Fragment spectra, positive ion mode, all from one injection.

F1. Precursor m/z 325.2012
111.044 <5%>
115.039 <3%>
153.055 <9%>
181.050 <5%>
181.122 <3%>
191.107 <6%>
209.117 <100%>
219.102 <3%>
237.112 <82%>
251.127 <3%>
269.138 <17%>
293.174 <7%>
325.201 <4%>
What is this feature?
Tentative composition C18H29O5+. (p = 0.84). Retention time: 604 s.
Peaks:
111.044 = C6H7O2+
153.055 = C8H9O3+
181.050 = C9H9O4+
191.107 = C12H15O2+
209.117 = C12H17O3+
237.112 = C13H17O4+
269.138 = C14H21O5+
293.174 = C17H25O4+
325.201 = precursor

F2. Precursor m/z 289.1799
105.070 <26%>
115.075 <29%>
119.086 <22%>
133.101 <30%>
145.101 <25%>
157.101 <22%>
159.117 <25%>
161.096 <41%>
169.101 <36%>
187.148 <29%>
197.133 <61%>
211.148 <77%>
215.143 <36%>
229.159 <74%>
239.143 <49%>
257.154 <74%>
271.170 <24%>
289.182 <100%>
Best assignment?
Composition C18H25O3+; not identified further. (p = 1.00). Retention time: 605 s.
Peaks:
105.070 = C8H9+
115.075 = C6H11O2+
119.086 = C9H11+
133.101 = C10H13+
157.101 = C12H13+
159.117 = C12H15+
161.096 = C11H13O+
169.101 = C13H13+
187.148 = C14H19+
197.133 = C15H17+
211.148 = C16H19+
215.143 = C15H19O+
229.159 = C16H21O+
239.143 = C17H19O+
257.154 = C17H21O2+
271.170 = C18H23O2+
289.182 = precursor

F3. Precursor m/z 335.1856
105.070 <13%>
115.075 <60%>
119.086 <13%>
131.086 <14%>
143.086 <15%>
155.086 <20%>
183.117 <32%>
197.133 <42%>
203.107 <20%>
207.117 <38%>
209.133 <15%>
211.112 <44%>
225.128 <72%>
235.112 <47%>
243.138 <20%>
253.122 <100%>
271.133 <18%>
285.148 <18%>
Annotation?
Composition C19H27O5+; not identified further. (p = 1.00). Retention time: 605 s.
Peaks:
105.070 = C8H9+
115.075 = C6H11O2+
119.086 = C9H11+
143.086 = C11H11+
155.086 = C12H11+
183.117 = C14H15+
197.133 = C15H17+
203.107 = C13H15O2+
207.117 = C16H15+
209.133 = C16H17+
225.128 = C16H17O+
235.112 = C17H15O+
243.138 = C16H19O2+
253.122 = C17H17O2+
271.133 = C17H19O3+
285.148 = C18H21O3+

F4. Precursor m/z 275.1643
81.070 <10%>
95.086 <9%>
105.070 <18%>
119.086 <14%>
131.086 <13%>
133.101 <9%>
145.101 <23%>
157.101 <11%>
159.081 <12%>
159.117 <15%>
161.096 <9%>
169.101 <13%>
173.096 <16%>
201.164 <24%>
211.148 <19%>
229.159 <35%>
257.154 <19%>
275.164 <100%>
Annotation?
Composition C17H23O3+; not identified further. (p = 1.00). Retention time: 607 s.
Peaks:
81.070 = C6H9+
95.086 = C7H11+
105.070 = C8H9+
119.086 = C9H11+
133.101 = C10H13+
157.101 = C12H13+
159.081 = C11H11O+
159.117 = C12H15+
161.096 = C11H13O+
169.101 = C13H13+
173.096 = C12H13O+
201.164 = C15H21+
211.148 = C16H19+
229.159 = C16H21O+
257.154 = C17H21O2+
275.164 = precursor

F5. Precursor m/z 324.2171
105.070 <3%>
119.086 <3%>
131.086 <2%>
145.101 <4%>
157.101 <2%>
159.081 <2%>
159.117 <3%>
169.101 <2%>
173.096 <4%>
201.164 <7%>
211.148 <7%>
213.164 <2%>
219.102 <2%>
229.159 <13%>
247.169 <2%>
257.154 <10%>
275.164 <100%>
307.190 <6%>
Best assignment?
Composition C18H30NO4+; not identified further. (p = 1.00). Retention time: 607 s.
Peaks:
201.164 = C15H21+
211.148 = C16H19+
229.159 = C16H21O+
257.154 = C17H21O2+
275.164 = C17H23O3+
307.190 = C18H27O4+

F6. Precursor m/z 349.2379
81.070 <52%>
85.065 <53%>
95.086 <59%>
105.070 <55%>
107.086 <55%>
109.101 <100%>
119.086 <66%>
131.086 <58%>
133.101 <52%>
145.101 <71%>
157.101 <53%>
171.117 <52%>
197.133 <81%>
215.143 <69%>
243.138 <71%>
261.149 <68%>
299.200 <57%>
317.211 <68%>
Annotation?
Composition C21H33O4+; not identified further. (p = 1.00). Retention time: 607 s.
Peaks:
81.070 = C6H9+
85.065 = C5H9O+
95.086 = C7H11+
105.070 = C8H9+
107.086 = C8H11+
109.101 = C8H13+
119.086 = C9H11+
133.101 = C10H13+
157.101 = C12H13+
171.117 = C13H15+
215.143 = C15H19O+
261.149 = C16H21O3+
299.200 = C20H27O2+
317.211 = C20H29O3+

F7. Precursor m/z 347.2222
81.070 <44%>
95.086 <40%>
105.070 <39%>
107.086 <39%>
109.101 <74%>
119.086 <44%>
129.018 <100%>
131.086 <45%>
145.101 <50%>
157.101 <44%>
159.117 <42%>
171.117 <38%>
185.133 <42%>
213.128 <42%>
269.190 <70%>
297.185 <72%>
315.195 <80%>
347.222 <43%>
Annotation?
Likely formula C21H30O4 ([M+H]+, ion C21H31O4+). (p = 0.72). Retention time: 608 s.
Peaks:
81.070 = C6H9+
95.086 = C7H11+
105.070 = C8H9+
107.086 = C8H11+
109.101 = C8H13+
119.086 = C9H11+
129.018 = C5H5O4+
157.101 = C12H13+
159.117 = C12H15+
171.117 = C13H15+
185.133 = C14H17+
213.128 = C15H17O+
269.190 = C19H25O+
297.185 = C20H25O2+
315.195 = C20H27O3+
347.222 = precursor

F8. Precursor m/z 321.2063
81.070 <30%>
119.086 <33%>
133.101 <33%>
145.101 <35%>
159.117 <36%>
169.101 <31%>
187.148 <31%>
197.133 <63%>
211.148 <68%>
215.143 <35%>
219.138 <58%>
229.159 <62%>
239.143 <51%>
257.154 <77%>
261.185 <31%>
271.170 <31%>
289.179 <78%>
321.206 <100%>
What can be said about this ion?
Composition C19H29O4+; not identified further. (p = 1.00). Retention time: 608 s.
Peaks:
81.070 = C6H9+
119.086 = C9H11+
133.101 = C10H13+
159.117 = C12H15+
169.101 = C13H13+
187.148 = C14H19+
211.148 = C16H19+
215.143 = C15H19O+
219.138 = C14H19O2+
229.159 = C16H21O+
239.143 = C17H19O+
257.154 = C17H21O2+
261.185 = C17H25O2+
271.170 = C18H23O2+
289.179 = C18H25O3+
321.206 = precursor

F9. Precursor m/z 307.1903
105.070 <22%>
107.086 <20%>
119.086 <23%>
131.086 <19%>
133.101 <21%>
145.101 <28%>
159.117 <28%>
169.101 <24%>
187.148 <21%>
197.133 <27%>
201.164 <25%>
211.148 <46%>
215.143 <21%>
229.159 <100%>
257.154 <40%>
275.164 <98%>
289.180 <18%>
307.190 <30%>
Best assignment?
Likely formula C18H26O4 ([M+H]+, ion C18H27O4+). (p = 0.90). Retention time: 610 s.
Peaks:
105.070 = C8H9+
107.086 = C8H11+
119.086 = C9H11+
133.101 = C10H13+
159.117 = C12H15+
187.148 = C14H19+
197.133 = C15H17+
201.164 = C15H21+
211.148 = C16H19+
215.143 = C15H19O+
229.159 = C16H21O+
257.154 = C17H21O2+
275.164 = C17H23O3+
289.180 = C18H25O3+
307.190 = precursor

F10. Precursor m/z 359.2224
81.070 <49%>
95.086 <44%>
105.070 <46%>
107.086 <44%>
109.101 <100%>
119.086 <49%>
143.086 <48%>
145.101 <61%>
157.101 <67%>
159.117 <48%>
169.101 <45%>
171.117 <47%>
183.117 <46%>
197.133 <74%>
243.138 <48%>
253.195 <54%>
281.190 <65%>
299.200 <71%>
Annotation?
Composition C22H31O4+; not identified further. (p = 1.00). Retention time: 610 s.
Peaks:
81.070 = C6H9+
95.086 = C7H11+
105.070 = C8H9+
107.086 = C8H11+
109.101 = C8H13+
119.086 = C9H11+
143.086 = C11H11+
157.101 = C12H13+
159.117 = C12H15+
169.101 = C13H13+
171.117 = C13H15+
183.117 = C14H15+
197.133 = C15H17+
243.138 = C16H19O2+
253.195 = C19H25+
281.190 = C20H25O+
299.200 = C20H27O2+

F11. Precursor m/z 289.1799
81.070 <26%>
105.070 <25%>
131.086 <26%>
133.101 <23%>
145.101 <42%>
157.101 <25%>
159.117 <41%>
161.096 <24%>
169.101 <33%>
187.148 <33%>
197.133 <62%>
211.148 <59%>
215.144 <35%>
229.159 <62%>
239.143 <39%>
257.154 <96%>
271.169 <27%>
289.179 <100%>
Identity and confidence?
Composition C18H25O3+; not identified further. (p = 1.00). Retention time: 611 s.
Peaks:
81.070 = C6H9+
105.070 = C8H9+
133.101 = C10H13+
157.101 = C12H13+
159.117 = C12H15+
161.096 = C11H13O+
169.101 = C13H13+
187.148 = C14H19+
197.133 = C15H17+
211.148 = C16H19+
215.144 = C15H19O+
229.159 = C16H21O+
239.143 = C17H19O+
257.154 = C17H21O2+
271.169 = C18H23O2+
289.179 = precursor

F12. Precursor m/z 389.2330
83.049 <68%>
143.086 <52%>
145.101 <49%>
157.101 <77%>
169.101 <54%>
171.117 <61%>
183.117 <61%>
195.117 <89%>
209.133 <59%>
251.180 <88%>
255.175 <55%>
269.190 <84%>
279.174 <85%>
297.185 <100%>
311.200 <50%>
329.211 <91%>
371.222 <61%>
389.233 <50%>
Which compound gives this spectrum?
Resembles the [M+H-H2O]+ spectrum of flexicanlin A (C=C1C(=O)C23C(O)CC4C(C)(C)CCCC4(COC(C)=O)C2C(O)CC1C3O, m/z 375.2166); the precursor differs by +CH2. (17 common, 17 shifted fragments) Ion formula C23H33O5+. The link is tentative. Retention time: 611 s.
Peaks:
143.086 = C11H11+
157.101 = C12H13+
169.101 = C13H13+
171.117 = C13H15+
183.117 = C14H15+
195.117 = C15H15+
209.133 = C16H17+
251.180 = C19H23+
269.190 = C19H25O+
279.174 = C20H23O+
297.185 = C20H25O2+
329.211 = C21H29O3+
371.222 = C23H31O4+
389.233 = precursor

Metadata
Source given for the study: environmental samples
MS platform: Q Exactive
Study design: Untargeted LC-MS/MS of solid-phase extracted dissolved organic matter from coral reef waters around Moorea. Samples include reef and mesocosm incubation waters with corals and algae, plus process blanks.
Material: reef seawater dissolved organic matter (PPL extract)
Extract: solid-phase extraction (PPL)
Setting: coral reef, Moorea
Title: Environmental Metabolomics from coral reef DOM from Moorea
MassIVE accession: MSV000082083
